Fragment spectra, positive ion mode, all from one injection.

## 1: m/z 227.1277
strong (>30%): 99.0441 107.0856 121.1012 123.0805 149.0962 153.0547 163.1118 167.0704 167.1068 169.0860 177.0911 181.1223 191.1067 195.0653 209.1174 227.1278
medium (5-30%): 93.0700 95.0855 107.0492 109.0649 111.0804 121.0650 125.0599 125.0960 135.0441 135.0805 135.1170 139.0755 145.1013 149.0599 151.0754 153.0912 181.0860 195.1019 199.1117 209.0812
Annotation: Ion C12H19O4+, likely [M+H]+ of C12H18O4; structure open. tR 13.3 min.
Annotated peaks: 227.1278: C12H19O4+ (precursor); 209.1174: C12H17O3+ (H2O lost); 195.1019: C11H15O3+ (CH4O lost); 191.1067: C12H15O2+ (2 H2O lost); 181.1223: C11H17O2+ (CH2O2 lost); 181.0860: C10H13O3+ (C2H6O lost); 177.0911: C11H13O2+ (CH6O2 lost); 169.0860: C9H13O3+ (C3H6O lost); 167.1068: C10H15O2+ (C2H4O2 lost); 167.0704: C9H11O3+ (C3H8O lost); 163.1118: C11H15O+ (CH2O2 + H2O lost); 153.0912: C9H13O2+ (C3H6O2 lost); 153.0547: C8H9O3+ (C4H10O lost); 151.0754: C9H11O2+ (C3H8O2 lost); 149.0962: C10H13O+ (C2H6O3 lost); 149.0599: C9H9O2+ (C3H10O2 lost); 145.1013: C11H13+ (CH6O4 lost); 139.0755: C8H11O2+ (C4H8O2 lost); 135.1170: C10H15+ (C2H4O4 lost); 135.0805: C9H11O+ (C3H8O3 lost); 125.0960: C8H13O+ (C4H6O3 lost); 125.0599: C7H9O2+ (C5H10O2 lost); 123.0805: C8H11O+ (C4H8O3 lost); 121.1012: C9H13+ (C3H6O4 lost); 121.0650: C8H9O+ (C4H10O3 lost); 111.0804: C7H11O+ (C5H8O3 lost); 109.0649: C7H9O+ (C5H10O3 lost); 107.0856: C8H11+ (C4H8O4 lost); 107.0492: C7H7O+ (C5H12O3 lost); 99.0441: C5H7O2+ (C7H12O2 lost); 95.0855: C7H11+ (C5H8O4 lost); 93.0700: C7H9+ (C5H10O4 lost)

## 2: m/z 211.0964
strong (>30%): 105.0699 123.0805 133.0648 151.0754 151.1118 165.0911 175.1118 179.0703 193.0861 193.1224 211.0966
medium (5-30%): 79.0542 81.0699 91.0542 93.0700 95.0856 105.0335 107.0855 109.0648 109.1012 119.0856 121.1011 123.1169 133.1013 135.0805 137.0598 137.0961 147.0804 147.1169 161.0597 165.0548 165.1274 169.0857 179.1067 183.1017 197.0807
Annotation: The ion is C11H15O4+. tR 13.3 min.
Annotated peaks: 211.0966: C11H15O4+ (precursor); 197.0807: C10H13O4+ (CH2 lost); 193.0861: C11H13O3+ (H2O lost); 183.1017: C10H15O3+ (CO lost); 179.0703: C10H11O3+ (CH4O lost); 169.0857: C9H13O3+ (C2H2O lost); 165.0911: C10H13O2+ (CH2O2 lost); 165.0548: C9H9O3+ (C2H6O lost); 161.0597: C10H9O2+ (CH6O2 lost); 151.0754: C9H11O2+ (C2H4O2 lost); 147.0804: C10H11O+ (CH2O2 + H2O lost); 137.0961: C9H13O+ (C2H2O3 lost); 137.0598: C8H9O2+ (C3H6O2 lost); 135.0805: C9H11O+ (C2H4O3 lost); 133.1013: C10H13+ (CH2O4 lost); 133.0648: C9H9O+ (C2H6O3 lost); 123.1169: C9H15+ (C2O4 lost); 123.0805: C8H11O+ (C3H4O3 lost); 121.1011: C9H13+ (C2H2O4 lost); 119.0856: C9H11+ (C2H4O4 lost); 109.1012: C8H13+ (C3H2O4 lost); 109.0648: C7H9O+ (C4H6O3 lost); 107.0855: C8H11+ (C3H4O4 lost); 105.0699: C8H9+ (C3H6O4 lost); 105.0335: C7H5O+ (C4H10O3 lost); 95.0856: C7H11+ (C4H4O4 lost); 93.0700: C7H9+ (C4H6O4 lost); 91.0542: C7H7+ (C4H8O4 lost); 81.0699: C6H9+ (C5H6O4 lost); 79.0542: C6H7+ (C5H8O4 lost)

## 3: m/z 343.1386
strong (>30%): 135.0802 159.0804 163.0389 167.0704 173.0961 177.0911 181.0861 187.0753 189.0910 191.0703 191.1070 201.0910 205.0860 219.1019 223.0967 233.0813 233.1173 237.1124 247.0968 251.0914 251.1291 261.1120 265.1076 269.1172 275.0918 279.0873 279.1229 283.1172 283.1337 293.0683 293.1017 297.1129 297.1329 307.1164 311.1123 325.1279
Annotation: Ion C16H23O8+, likely [M+H]+ of C16H22O8; structure open. tR 13.3 min.
Annotated peaks: 325.1279: C16H21O7+ (H2O lost); 311.1123: C15H19O7+ (CH4O lost); 297.1329: C15H21O6+ (CH2O2 lost); 293.1017: C15H17O6+ (CH6O2 lost); 283.1172: C14H19O6+ (C2H4O2 lost); 279.1229: C15H19O5+ (CH2O2 + H2O lost); 279.0873: C14H15O6+ (C2H8O2 lost); 275.0918: C15H15O5+ (CH8O3 lost); 265.1076: C14H17O5+ (C2H6O3 lost); 261.1120: C15H17O4+ (CH6O4 lost); 251.0914: C13H15O5+ (C3H8O3 lost); 247.0968: C14H15O4+ (C2H8O4 lost); 237.1124: C13H17O4+ (C3H6O4 lost); 233.1173: C14H17O3+ (C2H6O5 lost); 233.0813: C13H13O4+ (C3H10O4 lost); 223.0967: C12H15O4+ (C4H8O4 lost); 219.1019: C13H15O3+ (C3H8O5 lost); 205.0860: C12H13O3+ (C4H10O5 lost); 201.0910: C13H13O2+ (C3H10O6 lost); 191.1070: C12H15O2+ (C4H8O6 lost); 191.0703: C11H11O3+ (C5H12O5 lost); 189.0910: C12H13O2+ (C4H10O6 lost); 187.0753: C12H11O2+ (C4H12O6 lost); 181.0861: C10H13O3+ (C6H10O5 lost); 177.0911: C11H13O2+ (C5H10O6 lost); 173.0961: C12H13O+ (C4H10O7 lost); 167.0704: C9H11O3+ (C7H12O5 lost); 163.0389: C9H7O3+ (C7H16O5 lost); 159.0804: C11H11O+ (C5H12O7 lost); 135.0802: C9H11O+

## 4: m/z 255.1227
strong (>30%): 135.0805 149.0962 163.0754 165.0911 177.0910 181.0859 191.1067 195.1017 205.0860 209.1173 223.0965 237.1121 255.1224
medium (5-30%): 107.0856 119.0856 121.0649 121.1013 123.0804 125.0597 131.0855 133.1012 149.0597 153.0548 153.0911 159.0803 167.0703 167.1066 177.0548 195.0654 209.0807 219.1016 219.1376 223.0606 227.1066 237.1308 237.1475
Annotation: Ion C13H19O5+, likely [M+H]+ of C13H18O5; structure open. tR 13.3 min.
Annotated peaks: 255.1224: C13H19O5+ (precursor); 237.1121: C13H17O4+ (H2O lost); 223.0965: C12H15O4+ (CH4O lost); 219.1016: C13H15O3+ (2 H2O lost); 209.1173: C12H17O3+ (CH2O2 lost); 209.0807: C11H13O4+ (C2H6O lost); 205.0860: C12H13O3+ (CH6O2 lost); 195.1017: C11H15O3+ (C2H4O2 lost); 195.0654: C10H11O4+ (C3H8O lost); 191.1067: C12H15O2+ (CH2O2 + H2O lost); 181.0859: C10H13O3+ (C3H6O2 lost); 177.0910: C11H13O2+ (C2H6O3 lost); 177.0548: C10H9O3+ (C3H10O2 lost); 167.1066: C10H15O2+ (C3H4O3 lost); 167.0703: C9H11O3+ (C4H8O2 lost); 165.0911: C10H13O2+ (C3H6O3 lost); 163.0754: C10H11O2+ (C3H8O3 lost); 159.0803: C11H11O+ (C2H8O4 lost); 153.0911: C9H13O2+ (C4H6O3 lost); 153.0548: C8H9O3+ (C5H10O2 lost); 149.0962: C10H13O+ (C3H6O4 lost); 149.0597: C9H9O2+ (C4H10O3 lost); 135.0805: C9H11O+ (C4H8O4 lost); 133.1012: C10H13+ (C3H6O5 lost); 131.0855: C10H11+ (C3H8O5 lost); 125.0597: C7H9O2+ (C6H10O3 lost); 123.0804: C8H11O+ (C5H8O4 lost); 121.1013: C9H13+ (C4H6O5 lost); 121.0649: C8H9O+ (C5H10O4 lost); 119.0856: C9H11+ (C4H8O5 lost); 107.0856: C8H11+ (C5H8O5 lost)

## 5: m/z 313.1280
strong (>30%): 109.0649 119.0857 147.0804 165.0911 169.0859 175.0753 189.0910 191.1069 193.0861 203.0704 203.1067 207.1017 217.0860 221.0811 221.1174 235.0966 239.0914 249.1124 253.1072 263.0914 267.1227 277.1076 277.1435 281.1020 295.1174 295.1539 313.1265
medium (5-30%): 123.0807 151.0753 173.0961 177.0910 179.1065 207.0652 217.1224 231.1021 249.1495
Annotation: Ion C15H21O7+, likely [M+H]+ of C15H20O7; structure open. tR 13.3 min.
Annotated peaks: 313.1265: C15H21O7+ (precursor); 295.1174: C15H19O6+ (H2O lost); 281.1020: C14H17O6+ (CH4O lost); 277.1076: C15H17O5+ (2 H2O lost); 267.1227: C14H19O5+ (CH2O2 lost); 263.0914: C14H15O5+ (CH6O2 lost); 253.1072: C13H17O5+ (C2H4O2 lost); 249.1124: C14H17O4+ (CH2O2 + H2O lost); 239.0914: C12H15O5+ (C3H6O2 lost); 235.0966: C13H15O4+ (C2H6O3 lost); 231.1021: C14H15O3+ (CH6O4 lost); 221.1174: C13H17O3+ (C2H4O4 lost); 221.0811: C12H13O4+ (C3H8O3 lost); 217.1224: C14H17O2+ (CH4O5 lost); 217.0860: C13H13O3+ (C2H8O4 lost); 207.1017: C12H15O3+ (C3H6O4 lost); 207.0652: C11H11O4+ (C4H10O3 lost); 203.1067: C13H15O2+ (C2H6O5 lost); 203.0704: C12H11O3+ (C3H10O4 lost); 193.0861: C11H13O3+ (C4H8O4 lost); 191.1069: C12H15O2+ (C3H6O5 lost); 189.0910: C12H13O2+ (C3H8O5 lost); 179.1065: C11H15O2+ (C4H6O5 lost); 177.0910: C11H13O2+ (C4H8O5 lost); 175.0753: C11H11O2+ (C4H10O5 lost); 173.0961: C12H13O+ (C3H8O6 lost); 169.0859: C9H13O3+ (C6H8O4 lost); 165.0911: C10H13O2+ (C5H8O5 lost); 151.0753: C9H11O2+ (C6H10O5 lost); 147.0804: C10H11O+ (C5H10O6 lost); 123.0807: C8H11O+ (C7H10O6 lost); 119.0857: C9H11+ (C6H10O7 lost); 109.0649: C7H9O+

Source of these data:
Source given for the study: environmental samples
Material: algae extract 5% in marine DOM
Method: laboratory 24
Extract: PPL solid-phase extraction
Data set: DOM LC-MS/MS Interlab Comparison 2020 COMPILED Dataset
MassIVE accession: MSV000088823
